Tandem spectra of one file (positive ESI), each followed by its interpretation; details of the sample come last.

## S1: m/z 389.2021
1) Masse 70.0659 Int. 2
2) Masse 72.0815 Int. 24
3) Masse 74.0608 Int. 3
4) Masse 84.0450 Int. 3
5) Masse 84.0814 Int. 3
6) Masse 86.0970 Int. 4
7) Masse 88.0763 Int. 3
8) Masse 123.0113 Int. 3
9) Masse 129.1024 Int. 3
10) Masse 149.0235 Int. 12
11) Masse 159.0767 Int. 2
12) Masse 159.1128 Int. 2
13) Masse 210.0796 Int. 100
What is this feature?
Not annotated. Retention 2.2 min.

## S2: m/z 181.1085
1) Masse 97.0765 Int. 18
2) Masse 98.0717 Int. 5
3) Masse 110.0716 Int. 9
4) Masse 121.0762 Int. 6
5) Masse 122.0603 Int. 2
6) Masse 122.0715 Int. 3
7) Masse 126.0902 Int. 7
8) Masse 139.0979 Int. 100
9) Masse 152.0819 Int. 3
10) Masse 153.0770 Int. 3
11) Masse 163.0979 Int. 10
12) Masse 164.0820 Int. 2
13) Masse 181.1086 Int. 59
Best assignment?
Ion C8H13N4O+, likely [M+H]+ of C8H12N4O; structure open. Estimated probability 0.97. Retention 2.2 min.
Peaks: 97.0765 = C5H9N2+ | 98.0717 = C4H8N3+ | 110.0716 = C5H8N3+ | 121.0762 = C7H9N2+ | 139.0979 = C6H11N4+ | 163.0979 = C8H11N4+ | 181.1086 = C8H13N4O+ precursor

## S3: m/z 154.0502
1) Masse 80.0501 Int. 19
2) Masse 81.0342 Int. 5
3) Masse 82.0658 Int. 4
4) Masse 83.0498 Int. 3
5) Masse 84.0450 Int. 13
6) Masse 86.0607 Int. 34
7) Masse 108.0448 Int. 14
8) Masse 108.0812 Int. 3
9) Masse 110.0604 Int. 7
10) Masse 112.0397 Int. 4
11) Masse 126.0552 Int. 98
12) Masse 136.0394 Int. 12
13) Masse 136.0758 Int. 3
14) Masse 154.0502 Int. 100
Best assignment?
The ion is C7H8NO3+. Estimated probability 1.00. Retention 2.2 min.
Peaks: 80.0501 = C5H6N+ | 81.0342 = C5H5O+ | 84.0450 = C4H6NO+ | 108.0448 = C6H6NO+ | 110.0604 = C6H8NO+ | 112.0397 = C5H6NO2+ | 126.0552 = C6H8NO2+ | 136.0394 = C7H6NO2+ | 154.0502 = C7H8NO3+ precursor

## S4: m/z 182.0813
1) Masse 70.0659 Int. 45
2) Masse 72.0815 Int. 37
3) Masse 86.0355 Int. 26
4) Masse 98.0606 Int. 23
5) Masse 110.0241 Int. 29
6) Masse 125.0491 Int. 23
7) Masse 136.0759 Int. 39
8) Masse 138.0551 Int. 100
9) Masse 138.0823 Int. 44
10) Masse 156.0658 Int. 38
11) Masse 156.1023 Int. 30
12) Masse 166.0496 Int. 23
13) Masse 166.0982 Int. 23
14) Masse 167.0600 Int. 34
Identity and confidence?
Ion C9H12NO3+, likely [M+H]+ of C9H11NO3; structure open. Estimated probability 0.94. Retention 2.2 min.
Peaks: 70.0659 = C4H8N+ | 98.0606 = C5H8NO+ | 110.0241 = C5H4NO2+ | 136.0759 = C8H10NO+ | 138.0551 = C7H8NO2+ | 156.0658 = C7H10NO3+ | 166.0496 = C8H8NO3+

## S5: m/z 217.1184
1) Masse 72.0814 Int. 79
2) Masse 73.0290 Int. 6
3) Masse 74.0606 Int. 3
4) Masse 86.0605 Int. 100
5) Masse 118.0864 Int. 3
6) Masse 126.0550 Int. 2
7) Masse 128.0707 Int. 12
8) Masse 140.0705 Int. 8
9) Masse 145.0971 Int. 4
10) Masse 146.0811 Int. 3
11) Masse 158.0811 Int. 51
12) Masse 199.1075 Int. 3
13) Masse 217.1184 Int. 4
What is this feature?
Ion C9H17N2O4+, likely [M+H]+ of C9H16N2O4; structure open. Likely class: Carboxylic acids and derivatives. Estimated probability 0.87. Retention 2.2 min.
Peaks: 72.0814 = C4H10N+ | 73.0290 = C3H5O2+ | 86.0605 = C4H8NO+ | 128.0707 = C6H10NO2+ | 140.0705 = C7H10NO2+ | 158.0811 = C7H12NO3+ | 217.1184 = C9H17N2O4+ precursor
Candidates for C9H16N2O4 [M+H]+, with the chance of each: CC(=O)NCCCC(=O)NC(C)C(=O)O (in silico), p=16% | none of these, p=84%

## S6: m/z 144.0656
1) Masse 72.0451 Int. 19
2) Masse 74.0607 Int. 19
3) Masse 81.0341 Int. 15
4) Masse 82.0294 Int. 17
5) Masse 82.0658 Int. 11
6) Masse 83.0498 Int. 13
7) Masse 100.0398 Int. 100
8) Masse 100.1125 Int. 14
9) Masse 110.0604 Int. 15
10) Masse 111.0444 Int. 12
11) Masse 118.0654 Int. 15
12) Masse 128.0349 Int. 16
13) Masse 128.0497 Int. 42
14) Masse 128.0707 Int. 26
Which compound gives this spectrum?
The ion is C6H10NO3+. Estimated probability 0.93. Retention 2.2 min.
Peaks: 72.0451 = C3H6NO+ | 74.0607 = C3H8NO+ | 81.0341 = C5H5O+ | 82.0294 = C4H4NO+ | 82.0658 = C5H8N+ | 83.0498 = C5H7O+ | 100.0398 = C4H6NO2+ | 128.0349 = C5H6NO3+

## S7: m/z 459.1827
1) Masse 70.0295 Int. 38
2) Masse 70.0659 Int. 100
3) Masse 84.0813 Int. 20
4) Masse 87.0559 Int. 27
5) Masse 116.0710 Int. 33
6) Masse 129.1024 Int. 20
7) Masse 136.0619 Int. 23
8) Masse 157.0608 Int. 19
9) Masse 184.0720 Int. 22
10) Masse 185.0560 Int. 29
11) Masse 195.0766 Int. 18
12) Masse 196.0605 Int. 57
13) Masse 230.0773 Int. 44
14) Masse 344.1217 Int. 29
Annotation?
Ion C17H27N6O9+, likely [M+H]+ of C17H26N6O9; structure open. Likely class: Polypeptides. Estimated probability 0.98. Retention 2.2 min.
Peaks: 70.0295 = C3H4NO+ | 70.0659 = C4H8N+ | 84.0813 = C5H10N+ | 87.0559 = C3H7N2O+ | 116.0710 = C5H10NO2+ | 129.1024 = C6H13N2O+ | 136.0619 = C5H6N5+ | 157.0608 = C6H9N2O3+ | 184.0720 = C7H10N3O3+ | 185.0560 = C7H9N2O4+ | 195.0766 = C9H11N2O3+ | 196.0605 = C9H10NO4+ | 230.0773 = C8H12N3O5+
Candidates for C17H26N6O9 [M+H]+, with the chance of each: NC(=O)CC(N)C(=O)NC(CC(=O)O)C(=O)NC(CC(N)=O)C(=O)N1CCCC1C(=O)O (in silico), p=11% | none of these, p=89%

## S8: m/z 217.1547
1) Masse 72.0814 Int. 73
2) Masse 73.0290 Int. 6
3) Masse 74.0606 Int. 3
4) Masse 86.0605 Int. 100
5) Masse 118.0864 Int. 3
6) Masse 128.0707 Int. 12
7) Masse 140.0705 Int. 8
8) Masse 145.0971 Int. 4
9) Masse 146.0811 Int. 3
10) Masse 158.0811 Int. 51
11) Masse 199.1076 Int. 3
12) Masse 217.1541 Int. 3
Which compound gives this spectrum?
Ion C10H21N2O3+, likely [M+H]+ of C10H20N2O3; structure open. Likely class: Carboxylic acids and derivatives. Estimated probability 0.97. Retention 2.3 min.
Peaks: 72.0814 = C4H10N+ | 73.0290 = C3H5O2+ | 86.0605 = C4H8NO+ | 128.0707 = C6H10NO2+ | 140.0705 = C7H10NO2+ | 158.0811 = C7H12NO3+ | 217.1541 = C10H21N2O3+ precursor

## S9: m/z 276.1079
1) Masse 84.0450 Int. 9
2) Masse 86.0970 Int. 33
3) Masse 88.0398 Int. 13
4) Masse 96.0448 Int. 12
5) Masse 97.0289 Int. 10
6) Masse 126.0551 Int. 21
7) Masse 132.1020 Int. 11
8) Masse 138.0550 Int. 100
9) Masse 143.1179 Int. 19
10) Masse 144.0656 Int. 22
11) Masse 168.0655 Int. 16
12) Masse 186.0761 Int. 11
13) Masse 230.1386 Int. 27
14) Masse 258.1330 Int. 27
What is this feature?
The ion is C11H18NO7+. Estimated probability 0.99. Retention 2.3 min.
Peaks: 84.0450 = C4H6NO+ | 86.0970 = C5H12N+ | 88.0398 = C3H6NO2+ | 96.0448 = C5H6NO+ | 97.0289 = C5H5O2+ | 126.0551 = C6H8NO2+ | 132.1020 = C6H14NO2+ | 138.0550 = C7H8NO2+ | 144.0656 = C6H10NO3+ | 168.0655 = C8H10NO3+ | 186.0761 = C8H12NO4+
Candidates, with the chance of each: CC(O)=NC1C2OCC(O2)C(O)C1OC(C)C(=O)O as [M+H]+, p=18% | N-Acetylmuramic Acid, CC(=O)NC1C(O)OC(CO)C(O)C1OC(C)C(=O)O as [M+H-H2O]+, p=16% | none of these, p=66%

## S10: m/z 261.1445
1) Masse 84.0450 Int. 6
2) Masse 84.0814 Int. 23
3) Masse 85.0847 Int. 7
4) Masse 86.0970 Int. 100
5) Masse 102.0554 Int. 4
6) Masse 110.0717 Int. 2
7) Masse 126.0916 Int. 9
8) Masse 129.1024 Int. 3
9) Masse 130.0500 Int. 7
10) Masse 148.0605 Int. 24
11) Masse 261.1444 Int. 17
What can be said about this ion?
Tentative: Leu-Glu (C11H20N2O5, [M+H]+), CC(C)CC(N)C(=O)NC(CCC(=O)O)C(=O)O, or a close isomer. Compound class: Carboxylic acids and derivatives. Retention 2.3 min.
Peaks: 84.0450 = C4H6NO+ | 84.0814 = C5H10N+ | 86.0970 = C5H12N+ | 102.0554 = C4H8NO2+ | 129.1024 = C6H13N2O+ | 130.0500 = C5H8NO3+ | 148.0605 = C5H10NO4+ | 261.1444 = C11H21N2O5+ precursor

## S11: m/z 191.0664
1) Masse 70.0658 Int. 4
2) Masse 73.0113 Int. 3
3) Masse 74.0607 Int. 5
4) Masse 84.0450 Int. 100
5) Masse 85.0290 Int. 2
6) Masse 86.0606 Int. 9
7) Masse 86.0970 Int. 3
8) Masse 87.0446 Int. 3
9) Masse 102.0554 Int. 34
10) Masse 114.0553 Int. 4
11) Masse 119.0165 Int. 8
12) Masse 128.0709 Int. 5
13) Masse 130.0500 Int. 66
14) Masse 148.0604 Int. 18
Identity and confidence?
The ion is C6H11N2O5+. Likely class: Carboxylic acids and derivatives. Estimated probability 1.00. Retention 2.3 min.
Peaks: 70.0658 = C4H8N+ | 74.0607 = C3H8NO+ | 84.0450 = C4H6NO+ | 86.0606 = C4H8NO+ | 102.0554 = C4H8NO2+ | 130.0500 = C5H8NO3+ | 148.0604 = C5H10NO4+

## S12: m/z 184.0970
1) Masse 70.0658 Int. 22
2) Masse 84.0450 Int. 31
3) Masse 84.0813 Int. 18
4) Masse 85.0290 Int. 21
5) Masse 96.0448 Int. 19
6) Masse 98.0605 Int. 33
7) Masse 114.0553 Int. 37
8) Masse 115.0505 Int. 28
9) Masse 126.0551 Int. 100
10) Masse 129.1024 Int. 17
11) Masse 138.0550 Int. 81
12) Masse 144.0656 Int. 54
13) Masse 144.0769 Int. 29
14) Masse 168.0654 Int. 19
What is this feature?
The ion is C9H14NO3+. Estimated probability 0.99. Retention 2.3 min.
Peaks: 70.0658 = C4H8N+ | 84.0450 = C4H6NO+ | 84.0813 = C5H10N+ | 85.0290 = C4H5O2+ | 96.0448 = C5H6NO+ | 98.0605 = C5H8NO+ | 114.0553 = C5H8NO2+ | 126.0551 = C6H8NO2+ | 138.0550 = C7H8NO2+ | 144.0656 = C6H10NO3+ | 168.0654 = C8H10NO3+

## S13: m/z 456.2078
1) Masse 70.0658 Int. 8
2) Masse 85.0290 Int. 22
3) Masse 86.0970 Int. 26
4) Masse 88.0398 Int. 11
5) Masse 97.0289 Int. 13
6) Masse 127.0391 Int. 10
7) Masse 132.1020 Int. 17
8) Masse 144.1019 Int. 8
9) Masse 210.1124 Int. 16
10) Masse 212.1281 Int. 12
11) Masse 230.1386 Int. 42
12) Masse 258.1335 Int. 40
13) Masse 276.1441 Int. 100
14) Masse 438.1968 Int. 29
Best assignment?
The ion is C18H34NO12+. Estimated probability 1.00. Retention 2.3 min.
Peaks: 70.0658 = C4H8N+ | 85.0290 = C4H5O2+ | 86.0970 = C5H12N+ | 88.0398 = C3H6NO2+ | 97.0289 = C5H5O2+ | 127.0391 = C6H7O3+ | 132.1020 = C6H14NO2+ | 144.1019 = C7H14NO2+ | 210.1124 = C11H16NO3+ | 212.1281 = C11H18NO3+ | 230.1386 = C11H20NO4+ | 258.1335 = C12H20NO5+ | 276.1441 = C12H22NO6+ | 438.1968 = C18H32NO11+

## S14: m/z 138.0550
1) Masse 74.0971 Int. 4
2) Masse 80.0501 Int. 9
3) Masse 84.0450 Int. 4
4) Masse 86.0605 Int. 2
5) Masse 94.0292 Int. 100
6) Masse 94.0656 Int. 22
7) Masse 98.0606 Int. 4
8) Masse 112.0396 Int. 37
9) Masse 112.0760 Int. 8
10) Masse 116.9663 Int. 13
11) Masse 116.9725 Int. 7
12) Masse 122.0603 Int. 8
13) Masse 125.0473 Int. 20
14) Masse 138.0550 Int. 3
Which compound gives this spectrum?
The ion is C7H8NO2+. Estimated probability 0.99. Retention 2.4 min.
Peaks: 80.0501 = C5H6N+ | 84.0450 = C4H6NO+ | 94.0292 = C5H4NO+ | 94.0656 = C6H8N+ | 112.0396 = C5H6NO2+ | 125.0473 = C6H7NO2+• | 138.0550 = C7H8NO2+ precursor

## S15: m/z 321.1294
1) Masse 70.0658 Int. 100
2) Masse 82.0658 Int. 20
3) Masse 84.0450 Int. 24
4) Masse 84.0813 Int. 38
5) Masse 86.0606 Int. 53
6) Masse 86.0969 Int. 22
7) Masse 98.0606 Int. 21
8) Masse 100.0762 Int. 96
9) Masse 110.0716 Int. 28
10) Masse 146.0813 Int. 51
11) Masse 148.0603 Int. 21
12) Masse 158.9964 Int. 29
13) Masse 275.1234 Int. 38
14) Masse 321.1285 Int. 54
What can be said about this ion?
Ion C12H21N2O8+, likely [M+H]+ of C12H20N2O8; structure open. Likely class: Carboxylic acids and derivatives. Estimated probability 0.98. Retention 2.4 min.
Peaks: 70.0658 = C4H8N+ | 82.0658 = C5H8N+ | 84.0450 = C4H6NO+ | 84.0813 = C5H10N+ | 86.0606 = C4H8NO+ | 86.0969 = C5H12N+ | 98.0606 = C5H8NO+ | 100.0762 = C5H10NO+ | 146.0813 = C6H12NO3+ | 148.0603 = C5H10NO4+ | 275.1234 = C11H19N2O6+ | 321.1285 = C12H21N2O8+ precursor

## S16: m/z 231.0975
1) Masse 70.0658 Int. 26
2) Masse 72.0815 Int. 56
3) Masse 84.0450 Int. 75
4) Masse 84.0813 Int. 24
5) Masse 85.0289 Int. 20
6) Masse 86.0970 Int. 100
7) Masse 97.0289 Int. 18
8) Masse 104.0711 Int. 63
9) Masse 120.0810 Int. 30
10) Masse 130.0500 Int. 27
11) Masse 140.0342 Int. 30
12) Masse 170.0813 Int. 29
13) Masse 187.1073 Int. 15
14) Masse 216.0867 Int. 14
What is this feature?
The ion is C9H15N2O5+. Estimated probability 0.97. Retention 2.4 min.
Peaks: 70.0658 = C4H8N+ | 72.0815 = C4H10N+ | 84.0450 = C4H6NO+ | 84.0813 = C5H10N+ | 85.0289 = C4H5O2+ | 86.0970 = C5H12N+ | 97.0289 = C5H5O2+ | 104.0711 = C4H10NO2+ | 120.0810 = C8H10N+ | 130.0500 = C5H8NO3+ | 140.0342 = C6H6NO3+ | 170.0813 = C8H12NO3+ | 187.1073 = C8H15N2O3+

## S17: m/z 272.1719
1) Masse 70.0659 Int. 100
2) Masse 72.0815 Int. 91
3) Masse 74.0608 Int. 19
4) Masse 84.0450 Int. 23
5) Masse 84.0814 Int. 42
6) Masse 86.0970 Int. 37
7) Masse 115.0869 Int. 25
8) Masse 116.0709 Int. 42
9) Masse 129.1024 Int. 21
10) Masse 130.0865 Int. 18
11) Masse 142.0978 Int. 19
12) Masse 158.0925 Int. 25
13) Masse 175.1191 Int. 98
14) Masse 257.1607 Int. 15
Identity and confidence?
Ion C11H22N5O3+, likely [M+H]+ of C11H21N5O3; structure open. Likely class: Carboxylic acids and derivatives. Estimated probability 0.95. Retention 2.4 min.
Peaks: 70.0659 = C4H8N+ | 72.0815 = C4H10N+ | 74.0608 = C3H8NO+ | 84.0450 = C4H6NO+ | 84.0814 = C5H10N+ | 86.0970 = C5H12N+ | 115.0869 = C5H11N2O+ | 116.0709 = C5H10NO2+ | 129.1024 = C6H13N2O+ | 130.0865 = C6H12NO2+ | 142.0978 = C6H12N3O+ | 158.0925 = C6H12N3O2+ | 175.1191 = C6H15N4O2+

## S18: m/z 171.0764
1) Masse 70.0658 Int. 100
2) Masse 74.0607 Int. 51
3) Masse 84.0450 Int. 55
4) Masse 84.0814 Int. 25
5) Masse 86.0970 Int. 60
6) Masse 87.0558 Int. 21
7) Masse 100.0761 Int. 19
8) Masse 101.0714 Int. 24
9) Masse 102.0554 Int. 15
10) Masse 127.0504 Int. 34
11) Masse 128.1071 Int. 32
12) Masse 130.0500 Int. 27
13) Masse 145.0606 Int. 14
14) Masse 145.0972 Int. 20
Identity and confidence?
The ion is C7H11N2O3+. Estimated probability 0.99. Retention 2.5 min.
Peaks: 70.0658 = C4H8N+ | 74.0607 = C3H8NO+ | 84.0450 = C4H6NO+ | 84.0814 = C5H10N+ | 87.0558 = C3H7N2O+ | 100.0761 = C5H10NO+ | 101.0714 = C4H9N2O+ | 102.0554 = C4H8NO2+ | 127.0504 = C5H7N2O2+ | 130.0500 = C5H8NO3+ | 145.0606 = C5H9N2O3+

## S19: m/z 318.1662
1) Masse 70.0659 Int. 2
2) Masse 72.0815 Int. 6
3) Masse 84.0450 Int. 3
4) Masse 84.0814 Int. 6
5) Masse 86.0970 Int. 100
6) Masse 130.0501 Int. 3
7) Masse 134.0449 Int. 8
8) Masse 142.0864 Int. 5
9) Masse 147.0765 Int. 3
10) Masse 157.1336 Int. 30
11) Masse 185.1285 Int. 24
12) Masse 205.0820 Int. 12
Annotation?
Ion C13H24N3O6+, likely [M+H]+ of C13H23N3O6; structure open. Estimated probability 1.00. Retention 2.5 min.
Peaks: 72.0815 = C4H10N+ | 84.0814 = C5H10N+ | 86.0970 = C5H12N+ | 134.0449 = C4H8NO4+ | 142.0864 = C7H12NO2+ | 157.1336 = C8H17N2O+ | 185.1285 = C9H17N2O2+ | 205.0820 = C7H13N2O5+

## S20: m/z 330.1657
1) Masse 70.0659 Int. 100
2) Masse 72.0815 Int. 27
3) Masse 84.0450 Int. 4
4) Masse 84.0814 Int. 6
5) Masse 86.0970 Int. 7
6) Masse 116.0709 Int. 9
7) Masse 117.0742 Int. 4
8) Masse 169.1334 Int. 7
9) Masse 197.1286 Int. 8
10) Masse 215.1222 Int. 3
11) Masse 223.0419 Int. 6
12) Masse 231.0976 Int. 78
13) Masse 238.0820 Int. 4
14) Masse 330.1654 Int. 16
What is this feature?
Ion C14H24N3O6+, likely [M+H]+ of C14H23N3O6; structure open. Estimated probability 0.98. Retention 2.6 min.
Peaks: 70.0659 = C4H8N+ | 72.0815 = C4H10N+ | 84.0814 = C5H10N+ | 86.0970 = C5H12N+ | 116.0709 = C5H10NO2+ | 169.1334 = C9H17N2O+ | 197.1286 = C10H17N2O2+ | 231.0976 = C9H15N2O5+ | 330.1654 = C14H24N3O6+ precursor
Candidates for C14H23N3O6 [M+H]+, with the chance of each: Val-Pro-Asp, CC(C)C(N)C(=O)N1CCCC1C(=O)NC(CC(=O)O)C(=O)O, p=43% | none of these, p=57%

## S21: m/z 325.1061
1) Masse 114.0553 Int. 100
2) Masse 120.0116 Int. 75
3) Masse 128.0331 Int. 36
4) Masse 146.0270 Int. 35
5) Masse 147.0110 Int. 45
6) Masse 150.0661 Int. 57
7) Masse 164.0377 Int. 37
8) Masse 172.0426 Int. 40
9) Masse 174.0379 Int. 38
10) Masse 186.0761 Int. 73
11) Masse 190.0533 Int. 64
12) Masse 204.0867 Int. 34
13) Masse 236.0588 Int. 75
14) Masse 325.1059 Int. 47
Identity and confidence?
The ion is C11H21N2O7S+. Another ion of the same compound would help confirm this. Estimated probability 0.93. Retention 2.6 min.
Peaks: 114.0553 = C5H8NO2+ | 120.0116 = C3H6NO2S+ | 146.0270 = C5H8NO2S+ | 147.0110 = C5H7O3S+ | 164.0377 = C5H10NO3S+ | 172.0426 = C7H10NO2S+ | 174.0379 = C10H8NS+ | 186.0761 = C8H12NO4+ | 190.0533 = C7H12NO3S+ | 204.0867 = C8H14NO5+ | 236.0588 = C8H14NO5S+ | 325.1059 = C11H21N2O7S+ precursor

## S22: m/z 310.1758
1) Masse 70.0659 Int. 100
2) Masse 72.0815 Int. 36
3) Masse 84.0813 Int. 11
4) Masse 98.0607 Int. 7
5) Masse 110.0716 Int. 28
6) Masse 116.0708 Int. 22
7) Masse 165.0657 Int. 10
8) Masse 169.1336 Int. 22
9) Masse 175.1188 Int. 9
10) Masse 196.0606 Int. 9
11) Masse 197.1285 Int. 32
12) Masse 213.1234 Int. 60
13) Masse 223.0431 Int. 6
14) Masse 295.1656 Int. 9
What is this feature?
Ion C15H24N3O4+, likely [M+H]+ of C15H23N3O4; structure open. Estimated probability 0.97. Retention 2.7 min.
Peaks: 70.0659 = C4H8N+ | 72.0815 = C4H10N+ | 84.0813 = C5H10N+ | 98.0607 = C5H8NO+ | 110.0716 = C5H8N3+ | 116.0708 = C5H10NO2+ | 165.0657 = C8H9N2O2+ | 169.1336 = C9H17N2O+ | 196.0606 = C9H10NO4+ | 197.1285 = C10H17N2O2+ | 213.1234 = C10H17N2O3+
Candidates for C15H23N3O4 [M+H]+, with the chance of each: Pro-Pro-Pro, O=C(O)C1CCCN1C(=O)C1CCCN1C(=O)C1CCCN1, p=30% | none of these, p=70%

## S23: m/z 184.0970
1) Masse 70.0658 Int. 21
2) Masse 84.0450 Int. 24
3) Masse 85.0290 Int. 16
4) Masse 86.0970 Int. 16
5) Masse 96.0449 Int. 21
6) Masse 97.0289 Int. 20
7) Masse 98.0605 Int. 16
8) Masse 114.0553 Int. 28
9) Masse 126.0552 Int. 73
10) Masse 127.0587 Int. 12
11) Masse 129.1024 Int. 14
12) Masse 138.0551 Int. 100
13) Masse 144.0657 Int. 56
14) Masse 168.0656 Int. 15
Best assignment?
The ion is C9H14NO3+. Estimated probability 0.99. Retention 2.7 min.
Peaks: 70.0658 = C4H8N+ | 84.0450 = C4H6NO+ | 85.0290 = C4H5O2+ | 86.0970 = C5H12N+ | 96.0449 = C5H6NO+ | 97.0289 = C5H5O2+ | 98.0605 = C5H8NO+ | 114.0553 = C5H8NO2+ | 126.0552 = C6H8NO2+ | 138.0551 = C7H8NO2+ | 144.0657 = C6H10NO3+ | 168.0656 = C8H10NO3+

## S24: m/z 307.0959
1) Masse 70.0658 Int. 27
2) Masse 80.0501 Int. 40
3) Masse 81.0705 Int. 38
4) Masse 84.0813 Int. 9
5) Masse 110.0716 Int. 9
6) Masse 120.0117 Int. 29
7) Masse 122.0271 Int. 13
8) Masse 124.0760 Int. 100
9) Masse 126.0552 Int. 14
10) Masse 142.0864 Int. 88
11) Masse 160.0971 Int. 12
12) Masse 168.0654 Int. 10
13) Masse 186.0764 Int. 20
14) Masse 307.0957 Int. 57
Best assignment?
Ion C11H19N2O6S+, likely [M+H]+ of C11H18N2O6S; structure open. Likely class: Carboxylic acids and derivatives. Estimated probability 0.83. Retention 2.7 min.
Peaks: 70.0658 = C4H8N+ | 80.0501 = C5H6N+ | 81.0705 = C6H9+ | 84.0813 = C5H10N+ | 120.0117 = C3H6NO2S+ | 122.0271 = C3H8NO2S+ | 124.0760 = C7H10NO+ | 126.0552 = C6H8NO2+ | 142.0864 = C7H12NO2+ | 160.0971 = C7H14NO3+ | 168.0654 = C8H10NO3+ | 186.0764 = C8H12NO4+ | 307.0957 = C11H19N2O6S+ precursor

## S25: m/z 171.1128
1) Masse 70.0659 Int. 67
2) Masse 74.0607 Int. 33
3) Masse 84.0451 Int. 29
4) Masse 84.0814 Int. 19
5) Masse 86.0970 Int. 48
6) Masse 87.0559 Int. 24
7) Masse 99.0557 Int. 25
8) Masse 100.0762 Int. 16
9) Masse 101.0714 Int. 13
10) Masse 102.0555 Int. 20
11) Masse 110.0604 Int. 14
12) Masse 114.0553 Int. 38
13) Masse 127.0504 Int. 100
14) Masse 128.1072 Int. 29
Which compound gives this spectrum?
The ion is C8H15N2O2+. Estimated probability 0.99. Retention 2.8 min.
Peaks: 70.0659 = C4H8N+ | 74.0607 = C3H8NO+ | 84.0451 = C4H6NO+ | 84.0814 = C5H10N+ | 86.0970 = C5H12N+ | 87.0559 = C3H7N2O+ | 99.0557 = C4H7N2O+ | 100.0762 = C5H10NO+ | 101.0714 = C4H9N2O+ | 102.0555 = C4H8NO2+ | 110.0604 = C6H8NO+ | 114.0553 = C5H8NO2+ | 127.0504 = C5H7N2O2+ | 128.1072 = C7H14NO+

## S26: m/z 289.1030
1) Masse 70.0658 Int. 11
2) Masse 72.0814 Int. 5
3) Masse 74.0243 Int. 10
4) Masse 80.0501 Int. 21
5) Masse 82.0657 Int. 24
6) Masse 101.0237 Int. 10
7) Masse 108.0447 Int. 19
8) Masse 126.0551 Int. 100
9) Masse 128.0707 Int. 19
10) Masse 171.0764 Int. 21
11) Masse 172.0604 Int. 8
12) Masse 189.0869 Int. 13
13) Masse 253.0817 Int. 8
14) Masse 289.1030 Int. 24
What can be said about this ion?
Ion C11H17N2O7+, likely [M+H]+ of C11H16N2O7; structure open. Likely class: Carboxylic acids and derivatives. Estimated probability 0.93. Retention 2.8 min.
Peaks: 70.0658 = C4H8N+ | 72.0814 = C4H10N+ | 74.0243 = C2H4NO2+ | 80.0501 = C5H6N+ | 82.0657 = C5H8N+ | 101.0237 = C4H5O3+ | 108.0447 = C6H6NO+ | 126.0551 = C6H8NO2+ | 128.0707 = C6H10NO2+ | 171.0764 = C7H11N2O3+ | 172.0604 = C7H10NO4+ | 189.0869 = C7H13N2O4+ | 253.0817 = C11H13N2O5+ | 289.1030 = C11H17N2O7+ precursor

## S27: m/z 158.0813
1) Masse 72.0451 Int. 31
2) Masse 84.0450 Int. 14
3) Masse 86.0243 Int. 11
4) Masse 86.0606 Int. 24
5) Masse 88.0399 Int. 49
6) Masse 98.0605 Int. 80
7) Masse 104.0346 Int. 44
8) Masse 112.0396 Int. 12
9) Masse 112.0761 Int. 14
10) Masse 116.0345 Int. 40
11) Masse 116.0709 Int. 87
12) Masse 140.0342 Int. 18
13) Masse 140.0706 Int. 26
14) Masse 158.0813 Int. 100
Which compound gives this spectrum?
The ion is C7H12NO3+. Estimated probability 0.99. Retention 2.8 min.
Peaks: 72.0451 = C3H6NO+ | 84.0450 = C4H6NO+ | 86.0243 = C3H4NO2+ | 86.0606 = C4H8NO+ | 88.0399 = C3H6NO2+ | 98.0605 = C5H8NO+ | 104.0346 = C3H6NO3+ | 112.0396 = C5H6NO2+ | 112.0761 = C6H10NO+ | 116.0345 = C4H6NO3+ | 116.0709 = C5H10NO2+ | 140.0706 = C7H10NO2+ | 158.0813 = C7H12NO3+ precursor

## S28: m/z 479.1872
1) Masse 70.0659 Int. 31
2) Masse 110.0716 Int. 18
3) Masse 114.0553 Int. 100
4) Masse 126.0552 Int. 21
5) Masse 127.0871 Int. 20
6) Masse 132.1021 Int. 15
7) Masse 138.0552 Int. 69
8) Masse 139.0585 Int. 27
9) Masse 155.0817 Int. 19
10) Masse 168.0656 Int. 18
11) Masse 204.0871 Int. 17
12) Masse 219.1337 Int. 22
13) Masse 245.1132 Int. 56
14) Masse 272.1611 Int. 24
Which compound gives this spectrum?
The ion is C19H31N2O12+. Estimated probability 0.93. Retention 2.8 min.
Peaks: 70.0659 = C4H8N+ | 114.0553 = C5H8NO2+ | 126.0552 = C6H8NO2+ | 127.0871 = C6H11N2O+ | 132.1021 = C6H14NO2+ | 138.0552 = C7H8NO2+ | 155.0817 = C7H11N2O2+ | 168.0656 = C8H10NO3+ | 204.0871 = C8H14NO5+ | 219.1337 = C9H19N2O4+ | 245.1132 = C10H17N2O5+

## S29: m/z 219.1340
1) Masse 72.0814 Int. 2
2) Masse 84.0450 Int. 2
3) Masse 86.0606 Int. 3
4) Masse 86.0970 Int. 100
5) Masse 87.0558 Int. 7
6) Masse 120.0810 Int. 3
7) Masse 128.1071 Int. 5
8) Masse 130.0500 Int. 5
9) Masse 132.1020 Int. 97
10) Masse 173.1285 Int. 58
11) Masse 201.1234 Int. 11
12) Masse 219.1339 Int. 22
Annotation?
The ion is C9H19N2O4+. Likely class: Carboxylic acids and derivatives. Estimated probability 1.00. Possibly an in-source product of S28. Retention 2.9 min.
Peaks: 86.0970 = C5H12N+ | 87.0558 = C3H7N2O+ | 128.1071 = C7H14NO+ | 130.0500 = C5H8NO3+ | 132.1020 = C6H14NO2+ | 173.1285 = C8H17N2O2+ | 201.1234 = C9H17N2O3+ | 219.1339 = C9H19N2O4+ precursor

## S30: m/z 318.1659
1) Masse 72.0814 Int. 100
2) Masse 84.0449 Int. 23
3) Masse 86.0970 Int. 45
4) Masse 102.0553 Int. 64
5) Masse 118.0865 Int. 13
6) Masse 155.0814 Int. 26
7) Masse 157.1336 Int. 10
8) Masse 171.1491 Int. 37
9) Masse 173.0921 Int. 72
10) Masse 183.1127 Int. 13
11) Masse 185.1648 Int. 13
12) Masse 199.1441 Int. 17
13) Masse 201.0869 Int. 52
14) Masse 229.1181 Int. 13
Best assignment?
Ion C13H24N3O6+, likely [M+H]+ of C13H23N3O6; structure open. Estimated probability 0.98. Retention 2.9 min.
Peaks: 72.0814 = C4H10N+ | 84.0449 = C4H6NO+ | 86.0970 = C5H12N+ | 102.0553 = C4H8NO2+ | 118.0865 = C5H12NO2+ | 155.0814 = C7H11N2O2+ | 157.1336 = C8H17N2O+ | 171.1491 = C9H19N2O+ | 173.0921 = C7H13N2O3+ | 183.1127 = C9H15N2O2+ | 185.1648 = C10H21N2O+ | 199.1441 = C10H19N2O2+ | 201.0869 = C8H13N2O4+ | 229.1181 = C10H17N2O4+
Candidates for C13H23N3O6 [M+H]+, with the chance of each: Ala-Glu-Val, CC(N)C(=O)NC(CCC(=O)O)C(=O)NC(C(=O)O)C(C)C, p=32% | none of these, p=68%

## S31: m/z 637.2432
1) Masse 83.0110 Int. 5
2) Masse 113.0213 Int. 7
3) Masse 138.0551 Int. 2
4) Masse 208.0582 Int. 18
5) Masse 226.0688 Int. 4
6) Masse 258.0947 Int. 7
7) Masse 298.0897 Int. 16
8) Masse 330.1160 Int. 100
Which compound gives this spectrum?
The ion is C24H42N2NaO16+. Likely class: Organooxygen compounds. Estimated probability 0.96. Retention 2.9 min.
Peaks: 83.0110 = C2H4NaO2+ | 113.0213 = C3H6NaO3+ | 208.0582 = C8H11NNaO4+ | 226.0688 = C8H13NNaO5+ | 258.0947 = C9H17NNaO6+ | 298.0897 = C11H17NNaO7+ | 330.1160 = C12H21NNaO8+

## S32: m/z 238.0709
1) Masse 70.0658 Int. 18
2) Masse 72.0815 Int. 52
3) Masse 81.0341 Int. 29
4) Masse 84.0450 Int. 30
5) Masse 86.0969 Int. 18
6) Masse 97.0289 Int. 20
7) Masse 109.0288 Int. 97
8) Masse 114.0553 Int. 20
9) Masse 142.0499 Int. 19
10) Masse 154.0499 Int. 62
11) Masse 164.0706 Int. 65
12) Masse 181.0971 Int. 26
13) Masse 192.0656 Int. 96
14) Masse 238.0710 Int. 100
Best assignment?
Ion C11H12NO5+, likely [M+H]+ of C11H11NO5; structure open. Likely class: Carboxylic acids and derivatives. Estimated probability 0.77. Retention 3.0 min.
Peaks: 70.0658 = C4H8N+ | 81.0341 = C5H5O+ | 84.0450 = C4H6NO+ | 97.0289 = C5H5O2+ | 109.0288 = C6H5O2+ | 114.0553 = C5H8NO2+ | 142.0499 = C6H8NO3+ | 154.0499 = C7H8NO3+ | 164.0706 = C9H10NO2+ | 192.0656 = C10H10NO3+ | 238.0710 = C11H12NO5+ precursor
Candidates for C11H11NO5 [M+H]+, with the chance of each: O=C(CN1C(=O)CCC1C(=O)O)c1ccco1, p=38% | none of these, p=62%

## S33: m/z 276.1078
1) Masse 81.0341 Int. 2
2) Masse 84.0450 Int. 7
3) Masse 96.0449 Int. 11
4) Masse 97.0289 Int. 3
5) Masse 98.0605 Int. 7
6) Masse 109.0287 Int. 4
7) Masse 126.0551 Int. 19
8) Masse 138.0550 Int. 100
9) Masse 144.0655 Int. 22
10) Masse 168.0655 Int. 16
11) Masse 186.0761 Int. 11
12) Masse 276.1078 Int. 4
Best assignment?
The ion is C11H18NO7+. Likely class: Organooxygen compounds. Estimated probability 1.00. Retention 3.1 min.
Peaks: 84.0450 = C4H6NO+ | 96.0449 = C5H6NO+ | 98.0605 = C5H8NO+ | 126.0551 = C6H8NO2+ | 138.0550 = C7H8NO2+ | 144.0655 = C6H10NO3+ | 168.0655 = C8H10NO3+ | 186.0761 = C8H12NO4+ | 276.1078 = C11H18NO7+ precursor

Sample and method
Source: Streptomyces clavuligerus
Strain: ATCC 27064
Data set: Streptomyces clavuligerus Lab
Repository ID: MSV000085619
